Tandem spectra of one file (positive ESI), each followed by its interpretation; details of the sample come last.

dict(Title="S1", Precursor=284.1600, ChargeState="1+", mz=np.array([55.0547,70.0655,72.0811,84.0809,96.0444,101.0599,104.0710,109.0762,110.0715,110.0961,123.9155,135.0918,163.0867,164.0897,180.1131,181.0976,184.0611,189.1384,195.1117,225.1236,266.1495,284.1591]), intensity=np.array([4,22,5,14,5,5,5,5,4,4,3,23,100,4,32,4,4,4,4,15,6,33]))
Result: Main product ions: 180.1131 C9H14N3O+, 163.0867 C9H11N2O+, 135.0918 C8H11N2+. The ion is C13H22N3O4+. Observed at 30 s.

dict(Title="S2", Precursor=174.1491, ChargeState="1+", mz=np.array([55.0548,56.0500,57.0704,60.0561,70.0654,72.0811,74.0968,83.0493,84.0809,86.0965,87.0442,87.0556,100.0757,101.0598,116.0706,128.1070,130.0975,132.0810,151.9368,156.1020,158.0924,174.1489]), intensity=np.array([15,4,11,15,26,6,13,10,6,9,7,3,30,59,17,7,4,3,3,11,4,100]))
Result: Likely formula C9H19NO2 ([M+H]+, ion C9H20NO2+). Observed at 32 s.

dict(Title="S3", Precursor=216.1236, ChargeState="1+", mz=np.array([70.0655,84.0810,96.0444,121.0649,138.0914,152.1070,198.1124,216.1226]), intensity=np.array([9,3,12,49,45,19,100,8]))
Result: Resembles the [M+H]+ spectrum of swainsonine (OC1CN2CCCC(O)C2C1O, m/z 174.1125); the precursor differs by +C2H2O. 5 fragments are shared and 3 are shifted. Ion C10H18NO4+, neutral C10H17NO4. The link is tentative. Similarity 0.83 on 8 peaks. Observed at 38 s.

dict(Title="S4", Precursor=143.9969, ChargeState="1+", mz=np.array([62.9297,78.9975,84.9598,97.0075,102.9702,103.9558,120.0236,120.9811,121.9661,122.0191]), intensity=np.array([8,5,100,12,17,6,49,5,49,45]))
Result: Unknown. Observed at 119 s.

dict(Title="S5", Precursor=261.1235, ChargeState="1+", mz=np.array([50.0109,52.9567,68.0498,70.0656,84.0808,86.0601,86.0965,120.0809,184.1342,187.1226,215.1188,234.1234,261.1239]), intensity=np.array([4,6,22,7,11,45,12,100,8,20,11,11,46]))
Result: Main product ions: 120.0809 C8H10N+, 86.0601 C4H8NO+. Likely formula C14H16N2O3 ([M+H]+, ion C14H17N2O3+). Class: Carboxylic acids and derivatives. Observed at 134 s.
Ranked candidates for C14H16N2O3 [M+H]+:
cyclo(Phe-4-Hyp), O=C1C(Cc2ccccc2)N=C(O)C2CC(O)CN12, p=0.25
cyclo(-L-Phe-D-6-Hyp), O=C1C(Cc2ccccc2)N=C(O)C2(O)CCCN12, p=0.21
3S-hydroxylcyclo(S-Pro-S-Phe), O=C1NC(Cc2ccccc2)C(=O)N2C(O)CCC12, p=0.15
none of these, p=0.39

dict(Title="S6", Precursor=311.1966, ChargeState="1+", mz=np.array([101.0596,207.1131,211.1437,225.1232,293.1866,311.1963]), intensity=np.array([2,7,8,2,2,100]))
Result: Likely formula C16H26N2O4 ([M+H]+, ion C16H27N2O4+). Observed at 147 s.

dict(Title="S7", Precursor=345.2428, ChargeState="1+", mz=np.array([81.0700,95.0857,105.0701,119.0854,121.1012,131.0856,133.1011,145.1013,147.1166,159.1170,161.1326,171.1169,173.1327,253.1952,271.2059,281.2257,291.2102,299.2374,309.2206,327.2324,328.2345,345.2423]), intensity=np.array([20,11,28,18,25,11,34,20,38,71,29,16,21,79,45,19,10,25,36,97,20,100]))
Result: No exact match. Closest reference: 3-alpha-7-beta-12-keto, CC(CCC(=O)O)C1CCC2C3C(O)CC4CC(O)CCC4(C)C3CC(=O)C12C ([M+H-2H2O]+ 371.2581), shifted by -26.0157 (-C2H2). (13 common, 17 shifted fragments) That gives C22H33O3+. The link is tentative. Observed at 250 s.

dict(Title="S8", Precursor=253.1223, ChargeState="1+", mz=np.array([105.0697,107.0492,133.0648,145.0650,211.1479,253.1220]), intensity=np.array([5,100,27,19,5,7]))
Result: The ion is C17H17O2+. Observed at 256 s.
Ranked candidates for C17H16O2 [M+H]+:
2,2'-spirobi[1,3-dihydroindene]-5,5'-diol, Oc1ccc2c(c1)CC1(C2)Cc2ccc(O)cc2C1, p=0.05
1,5-bis(4-hydroxyphenyl)-1,4-pentadiene, Oc1ccc(C=CCC=Cc2ccc(O)cc2)cc1, p=0.04
Oc1ccc(CC2CC=Cc3cc(O)ccc32)cc1, p=0.03
none of these, p=0.88

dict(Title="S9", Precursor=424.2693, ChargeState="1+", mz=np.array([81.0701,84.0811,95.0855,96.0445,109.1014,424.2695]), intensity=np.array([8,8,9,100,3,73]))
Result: Tentative composition C23H38NO6+. Observed at 259 s.

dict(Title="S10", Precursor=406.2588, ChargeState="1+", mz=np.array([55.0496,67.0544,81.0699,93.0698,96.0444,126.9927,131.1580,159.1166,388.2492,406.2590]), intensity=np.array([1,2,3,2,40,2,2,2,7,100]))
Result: Fragments: 388.2492 C23H34NO4+, 96.0444 C5H6NO+, 93.0698 C7H9+, 81.0699 C6H9+. The ion is C23H36NO5+. Observed at 284 s.

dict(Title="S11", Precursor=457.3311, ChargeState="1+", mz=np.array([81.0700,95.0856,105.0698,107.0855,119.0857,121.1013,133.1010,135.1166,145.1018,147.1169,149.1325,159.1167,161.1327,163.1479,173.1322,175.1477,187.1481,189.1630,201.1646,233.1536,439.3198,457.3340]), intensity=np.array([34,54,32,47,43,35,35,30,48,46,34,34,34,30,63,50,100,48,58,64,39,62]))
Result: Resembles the [M+H-H2O]+ spectrum of Asiatic Acid (CC1CCC2(C(=O)O)CCC3(C)C(=CCC4C5(C)CC(O)C(O)C(C)(CO)C5CCC43C)C2C1C, m/z 471.3469); the precursor differs by -CH2. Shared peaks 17, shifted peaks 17. That gives C29H45O4+. The link is tentative. Observed at 298 s.

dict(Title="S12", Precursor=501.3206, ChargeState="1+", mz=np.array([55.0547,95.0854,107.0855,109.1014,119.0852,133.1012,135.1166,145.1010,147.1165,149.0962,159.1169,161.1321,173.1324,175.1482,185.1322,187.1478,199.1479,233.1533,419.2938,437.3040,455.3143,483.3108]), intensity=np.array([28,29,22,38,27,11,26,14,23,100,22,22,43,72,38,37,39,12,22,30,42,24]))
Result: Likely formula C30H44O6 ([M+H]+, ion C30H45O6+). Observed at 321 s.
Ranked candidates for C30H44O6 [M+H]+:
Diospyric acid a, C=C1CCC2(C(=O)O)CCC3(C)C(=CCC4C5(C)CCC(O)C(C)(C(=O)O)C5CCC43C)C2C1(C)O, p=0.08
CC1=C(C)C2C3=CCC4C5(C)CC(O)C(O)C(C)(C(=O)O)C5CCC4(C)C3(C)CCC2C(C(=O)O)C1, p=0.04
CC1CC(=O)C2(C)CCC3(C)C(=C(O)C(=O)C4C5(C)CCC(O)C(C)(C(=O)O)C5CCC43C)C2C1C, p=0.04
CC1(C)C=C2C3=CCC4C5(C)CC(O)C(O)C(C)(C(=O)O)C5CCC4(C)C3(C)CCC2(C(=O)O)CC1, p=0.03
none of these, p=0.81

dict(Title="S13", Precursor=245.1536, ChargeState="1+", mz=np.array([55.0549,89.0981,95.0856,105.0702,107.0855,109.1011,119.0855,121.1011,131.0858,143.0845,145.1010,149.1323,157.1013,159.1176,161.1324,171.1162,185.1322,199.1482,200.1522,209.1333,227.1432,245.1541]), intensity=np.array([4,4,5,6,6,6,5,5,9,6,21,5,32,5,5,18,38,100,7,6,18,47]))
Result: The ion is C16H21O2+. Observed at 326 s.

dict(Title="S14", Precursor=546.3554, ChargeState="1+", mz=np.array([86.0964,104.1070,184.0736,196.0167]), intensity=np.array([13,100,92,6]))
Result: The ion is C28H53NO7P+. Class: Glycerophospholipids. Observed at 377 s.

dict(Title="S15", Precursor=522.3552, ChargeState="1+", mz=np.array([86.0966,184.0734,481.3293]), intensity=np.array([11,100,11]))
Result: The ion is C26H53NO7P+. Observed at 379 s.

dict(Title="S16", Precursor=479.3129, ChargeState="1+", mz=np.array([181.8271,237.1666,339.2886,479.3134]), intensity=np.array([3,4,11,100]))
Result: The ion is C24H48O7P+. This ion alone may not settle the call. Observed at 379 s.

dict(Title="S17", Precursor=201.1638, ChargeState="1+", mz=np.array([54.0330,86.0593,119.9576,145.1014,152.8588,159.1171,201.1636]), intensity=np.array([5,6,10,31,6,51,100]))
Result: The ion is C15H21+. Observed at 384 s.

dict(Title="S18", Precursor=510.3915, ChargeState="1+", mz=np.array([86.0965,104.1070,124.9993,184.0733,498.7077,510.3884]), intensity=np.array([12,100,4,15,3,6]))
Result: LPC O-18:0, C26H56NO6P, [M+H]+ (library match). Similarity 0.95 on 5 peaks. Observed at 426 s.

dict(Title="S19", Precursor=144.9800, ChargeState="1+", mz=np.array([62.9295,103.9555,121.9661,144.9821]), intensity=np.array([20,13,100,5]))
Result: Not annotated. Observed at 516 s.

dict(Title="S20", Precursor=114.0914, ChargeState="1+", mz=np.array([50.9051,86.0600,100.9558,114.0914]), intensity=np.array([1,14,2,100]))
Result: Likely formula C6H11NO ([M+H]+, ion C6H12NO+). Observed at 583 s.
Ranked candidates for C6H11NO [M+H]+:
1-Ethyl-2-pyrrolidinone, CCN1CCCC1=O, p=0.24
1-(azetidin-1-yl)propan-2-one, CC(=O)CN1CCC1, p=0.05
none of these, p=0.71

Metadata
Organism or sample type: Rattus norvegicus
Instrument: Q Exactive
Extract: 50% MeOH
Method: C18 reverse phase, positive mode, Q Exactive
Setting: site NY
Material: cecum
Dataset: CMI - SEED - Cecum Metabolomics
Accession: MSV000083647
